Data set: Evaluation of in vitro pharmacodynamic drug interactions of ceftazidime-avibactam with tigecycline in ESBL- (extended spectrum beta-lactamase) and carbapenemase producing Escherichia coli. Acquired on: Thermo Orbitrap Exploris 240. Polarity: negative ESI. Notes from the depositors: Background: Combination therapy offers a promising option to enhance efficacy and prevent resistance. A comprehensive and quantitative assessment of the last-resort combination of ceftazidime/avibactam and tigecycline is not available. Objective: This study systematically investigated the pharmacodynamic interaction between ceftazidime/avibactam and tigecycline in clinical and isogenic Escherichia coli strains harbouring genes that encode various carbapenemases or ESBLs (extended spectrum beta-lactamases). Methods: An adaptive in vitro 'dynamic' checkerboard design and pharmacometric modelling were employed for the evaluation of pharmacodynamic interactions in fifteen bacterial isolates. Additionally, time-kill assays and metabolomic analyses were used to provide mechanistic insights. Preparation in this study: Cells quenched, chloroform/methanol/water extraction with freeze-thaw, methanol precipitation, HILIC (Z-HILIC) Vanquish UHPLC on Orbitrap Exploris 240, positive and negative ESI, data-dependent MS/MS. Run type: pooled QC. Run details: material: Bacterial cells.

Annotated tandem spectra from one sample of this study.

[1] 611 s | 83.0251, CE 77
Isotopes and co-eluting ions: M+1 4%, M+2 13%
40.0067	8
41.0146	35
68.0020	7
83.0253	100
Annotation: C3H3N2O-; most likely C3H4N2O as [M-H]-. No structure assigned.
Fragment ions: 83.0253 = C3H3N2O- (precursor); 68.0020 = C2N2O-•
Ranked candidates for C3H4N2O [M-H]-: 43% N-cyanoacetamide, CC(=O)NC#N; 57% something else

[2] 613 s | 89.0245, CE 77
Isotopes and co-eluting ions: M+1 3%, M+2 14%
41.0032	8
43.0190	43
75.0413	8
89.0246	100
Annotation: Composition C3H5O3-; not identified further.
Fragment ions: 89.0246 = C3H5O3- (precursor); 43.0190 = C2H3O- (loss of CH2O2); 41.0032 = C2HO- (loss of CH4O2)

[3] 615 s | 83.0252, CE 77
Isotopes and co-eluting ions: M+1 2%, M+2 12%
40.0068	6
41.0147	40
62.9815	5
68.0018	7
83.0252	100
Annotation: C3H3N2O-; most likely C3H4N2O as [M-H]-. No structure assigned.
Fragment ions: 83.0252 = C3H3N2O- (precursor); 68.0018 = C2N2O-•
Ranked candidates for C3H4N2O [M-H]-: 43% N-cyanoacetamide, CC(=O)NC#N; 57% something else

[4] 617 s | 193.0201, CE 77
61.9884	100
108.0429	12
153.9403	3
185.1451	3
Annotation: No confident match or formula.

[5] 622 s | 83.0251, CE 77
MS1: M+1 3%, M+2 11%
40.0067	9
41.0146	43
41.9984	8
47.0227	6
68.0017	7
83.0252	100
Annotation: C3H3N2O-; most likely C3H4N2O as [M-H]-. No structure assigned.
Fragment ions: 83.0252 = C3H3N2O- (precursor); 68.0017 = C2N2O-•; 41.9984 = CNO- (loss of C2H3N)
Ranked candidates for C3H4N2O [M-H]-: 43% N-cyanoacetamide, CC(=O)NC#N; 57% something else

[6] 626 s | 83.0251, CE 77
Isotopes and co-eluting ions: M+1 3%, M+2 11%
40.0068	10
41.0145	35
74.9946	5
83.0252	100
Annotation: Composition C3H3N2O-; not identified further.
Ranked candidates for C3H4N2O [M-H]-: 28% 1,3-Dihydroimidazol-2-one, O=c1[nH]cc[nH]1; 5% Cyanoacetamide, N#CCC(N)=O; 4% 4H-1,3-oxazol-5-imine, N=C1CN=CO1; 63% something else

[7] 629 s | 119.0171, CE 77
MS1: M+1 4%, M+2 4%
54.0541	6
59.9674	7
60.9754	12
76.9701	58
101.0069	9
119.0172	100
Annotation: Best ion formula, uncertain: C4H7O2S-.
Fragment ions: 119.0172 = C4H7O2S- (precursor); 101.0069 = C4H5OS- (loss of H2O); 76.9701 = CHO2S- (loss of C3H6); 60.9754 = CHOS- (loss of C3H6O)

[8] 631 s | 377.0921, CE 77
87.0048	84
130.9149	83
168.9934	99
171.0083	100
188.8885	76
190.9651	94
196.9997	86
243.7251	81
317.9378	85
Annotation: Unknown.

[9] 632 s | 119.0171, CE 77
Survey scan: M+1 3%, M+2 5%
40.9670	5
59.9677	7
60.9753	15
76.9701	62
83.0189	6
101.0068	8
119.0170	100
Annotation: Best ion formula, uncertain: C4H7O2S-. Class: Sulfonyls.
Fragment ions: 119.0170 = C4H7O2S- (precursor); 101.0068 = C4H5OS- (loss of H2O); 76.9701 = CHO2S- (loss of C3H6); 60.9753 = CHOS- (loss of C3H6O)

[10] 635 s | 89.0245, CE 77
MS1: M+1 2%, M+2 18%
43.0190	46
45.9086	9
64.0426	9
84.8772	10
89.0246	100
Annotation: Composition C3H5O3-; not identified further.
Fragment ions: 89.0246 = C3H5O3- (precursor); 43.0190 = C2H3O- (loss of CH2O2)

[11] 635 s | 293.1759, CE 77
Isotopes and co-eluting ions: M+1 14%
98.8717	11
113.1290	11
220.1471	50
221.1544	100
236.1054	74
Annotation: C17H25O4-; most likely C17H26O4 as [M-H]-. No structure assigned.
Fragment ions: 236.1054 = C13H16O4-•; 221.1544 = C14H21O2- (loss of C3H4O2); 220.1471 = C14H20O2-•
Ranked candidates for C17H26O4 [M-H]-: 36% CC(C)(C)C1=CC(O)(CCC(=O)O)C=C(C(C)(C)C)C1=O; 4% CCOC(=O)C1=CC(O)(C(C)(C)C)C(=O)C(C(C)(C)C)=C1; 4% (3,5-ditert-butyl-4-hydroxyphenyl) 3-hydroxypropanoate, CC(C)(C)c1cc(OC(=O)CCO)cc(C(C)(C)C)c1O; 56% something else

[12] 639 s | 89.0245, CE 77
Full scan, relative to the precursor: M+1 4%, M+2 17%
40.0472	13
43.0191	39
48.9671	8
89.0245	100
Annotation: Composition C3H5O3-; not identified further.
Fragment ions: 89.0245 = C3H5O3- (precursor); 43.0191 = C2H3O- (loss of CH2O2)

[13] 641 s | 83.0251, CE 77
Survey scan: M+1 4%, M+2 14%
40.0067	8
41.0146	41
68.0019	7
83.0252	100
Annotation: C3H3N2O-; most likely C3H4N2O as [M-H]-. No structure assigned.
Fragment ions: 83.0252 = C3H3N2O- (precursor); 68.0019 = C2N2O-•
Ranked candidates for C3H4N2O [M-H]-: 43% N-cyanoacetamide, CC(=O)NC#N; 57% something else

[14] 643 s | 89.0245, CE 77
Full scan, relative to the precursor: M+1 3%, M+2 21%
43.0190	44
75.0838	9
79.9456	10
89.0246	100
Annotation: Composition C3H5O3-; not identified further.
Fragment ions: 89.0246 = C3H5O3- (precursor); 43.0190 = C2H3O- (loss of CH2O2)

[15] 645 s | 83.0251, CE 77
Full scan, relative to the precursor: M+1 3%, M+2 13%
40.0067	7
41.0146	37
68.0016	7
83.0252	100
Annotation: C3H3N2O-; most likely C3H4N2O as [M-H]-. No structure assigned.
Fragment ions: 83.0252 = C3H3N2O- (precursor); 68.0016 = C2N2O-•
Ranked candidates for C3H4N2O [M-H]-: 43% N-cyanoacetamide, CC(=O)NC#N; 57% something else

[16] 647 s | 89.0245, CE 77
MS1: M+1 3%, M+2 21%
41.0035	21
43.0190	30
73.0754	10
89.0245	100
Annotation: Composition C3H5O3-; not identified further.
Fragment ions: 89.0245 = C3H5O3- (precursor); 43.0190 = C2H3O- (loss of CH2O2); 41.0035 = C2HO- (loss of CH4O2)

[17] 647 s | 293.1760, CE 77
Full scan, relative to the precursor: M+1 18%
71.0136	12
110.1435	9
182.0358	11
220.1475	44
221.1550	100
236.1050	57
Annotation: Composition C17H25O4-; not identified further.
Fragment ions: 236.1050 = C13H16O4-•; 221.1550 = C14H21O2- (loss of C3H4O2); 220.1475 = C14H20O2-•; 71.0136 = C3H3O2-

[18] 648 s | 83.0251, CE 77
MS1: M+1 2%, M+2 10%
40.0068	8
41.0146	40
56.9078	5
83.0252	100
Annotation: C3H3N2O-; most likely C3H4N2O as [M-H]-. No structure assigned.

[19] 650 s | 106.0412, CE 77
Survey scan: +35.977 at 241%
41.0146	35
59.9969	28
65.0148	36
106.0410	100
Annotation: C5H4N3-; most likely C5H5N3 as [M-H]-. No structure assigned.
Fragment ions: 106.0410 = C5H4N3- (precursor); 65.0148 = C3HN2- (loss of C2H3N)

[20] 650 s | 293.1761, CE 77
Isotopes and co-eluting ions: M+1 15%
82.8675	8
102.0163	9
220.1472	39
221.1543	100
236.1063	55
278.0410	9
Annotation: Formula only (level 4): ion C17H25O4-; adduct uncertain.
Fragment ions: 236.1063 = C13H16O4-•; 221.1543 = C14H21O2- (loss of C3H4O2); 220.1472 = C14H20O2-•

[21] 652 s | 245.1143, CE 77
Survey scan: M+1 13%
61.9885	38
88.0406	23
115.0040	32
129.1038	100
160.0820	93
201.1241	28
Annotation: Composition C10H17N2O5-; not identified further.
Fragment ions: 201.1241 = C9H17N2O3- (loss of CO2); 129.1038 = C6H13N2O-; 115.0040 = C4H3O4-; 88.0406 = C3H6NO2-

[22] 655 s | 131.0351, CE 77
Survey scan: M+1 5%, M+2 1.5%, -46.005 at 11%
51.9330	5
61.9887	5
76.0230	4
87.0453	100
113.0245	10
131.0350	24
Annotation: Composition C5H7O4-; not identified further.
Fragment ions: 131.0350 = C5H7O4- (precursor); 113.0245 = C5H5O3- (loss of H2O); 87.0453 = C4H7O2- (loss of CO2)

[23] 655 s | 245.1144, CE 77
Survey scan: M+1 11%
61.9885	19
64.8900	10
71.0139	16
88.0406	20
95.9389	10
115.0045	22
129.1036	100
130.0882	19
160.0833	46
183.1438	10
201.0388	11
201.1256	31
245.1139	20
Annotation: Composition C10H17N2O5-; not identified further.
Fragment ions: 245.1139 = C10H17N2O5- (precursor); 201.1256 = C9H17N2O3- (loss of CO2); 130.0882 = C6H12NO2-; 129.1036 = C6H13N2O-; 115.0045 = C4H3O4-; 88.0406 = C3H6NO2-; 71.0139 = C3H3O2-

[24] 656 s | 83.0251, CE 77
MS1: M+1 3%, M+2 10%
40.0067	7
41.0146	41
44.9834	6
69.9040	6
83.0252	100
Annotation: Composition C3H3N2O-; not identified further.
Ranked candidates for C3H4N2O [M-H]-: 28% 1,3-Dihydroimidazol-2-one, O=c1[nH]cc[nH]1; 5% 4H-1,3-oxazol-5-imine, N=C1CN=CO1; 4% Cyanoacetamide, N#CCC(N)=O; 63% something else

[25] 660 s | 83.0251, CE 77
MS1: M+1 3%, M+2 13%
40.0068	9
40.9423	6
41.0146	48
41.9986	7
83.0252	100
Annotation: C3H3N2O-; most likely C3H4N2O as [M-H]-. No structure assigned.
Fragment ions: 83.0252 = C3H3N2O- (precursor); 41.9986 = CNO- (loss of C2H3N)
Ranked candidates for C3H4N2O [M-H]-: 32% N-cyanoacetamide, CC(=O)NC#N; 68% something else

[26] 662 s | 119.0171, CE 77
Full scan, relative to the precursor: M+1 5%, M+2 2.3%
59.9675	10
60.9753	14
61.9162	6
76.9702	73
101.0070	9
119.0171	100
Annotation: Best ion formula, uncertain: C4H7O2S-.
Fragment ions: 119.0171 = C4H7O2S- (precursor); 101.0070 = C4H5OS- (loss of H2O); 76.9702 = CHO2S- (loss of C3H6); 60.9753 = CHOS- (loss of C3H6O)

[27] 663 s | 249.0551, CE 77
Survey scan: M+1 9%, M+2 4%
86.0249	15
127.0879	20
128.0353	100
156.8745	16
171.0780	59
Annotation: Best structure, with high confidence: gamma-Glutamylcysteine, NC(CCC(=O)NC(CS)C(=O)O)C(=O)O (C8H14N2O5S, [M-H]-).
Fragment ions: 171.0780 = C7H11N2O3- (loss of CH2O2S); 128.0353 = C5H6NO3- (*C(=O)CCC(N)C(=O)O); 127.0879 = C6H11N2O-; 86.0249 = C3H4NO2-
Ranked candidates for C8H14N2O5S [M-H]-: 91% gamma-Glutamylcysteine, NC(CCC(=O)NC(CS)C(=O)O)C(=O)O; 9% something else

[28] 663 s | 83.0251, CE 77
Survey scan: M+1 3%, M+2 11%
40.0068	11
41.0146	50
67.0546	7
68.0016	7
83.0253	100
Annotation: C3H3N2O-; most likely C3H4N2O as [M-H]-. No structure assigned.
Fragment ions: 83.0253 = C3H3N2O- (precursor); 68.0016 = C2N2O-•
Ranked candidates for C3H4N2O [M-H]-: 43% N-cyanoacetamide, CC(=O)NC#N; 57% something else

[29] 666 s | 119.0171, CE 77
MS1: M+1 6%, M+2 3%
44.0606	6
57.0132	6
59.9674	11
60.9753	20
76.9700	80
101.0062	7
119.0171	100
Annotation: Best ion formula, uncertain: C4H7O2S-.
Fragment ions: 119.0171 = C4H7O2S- (precursor); 101.0062 = C4H5OS- (loss of H2O); 76.9700 = CHO2S- (loss of C3H6); 60.9753 = CHOS- (loss of C3H6O)
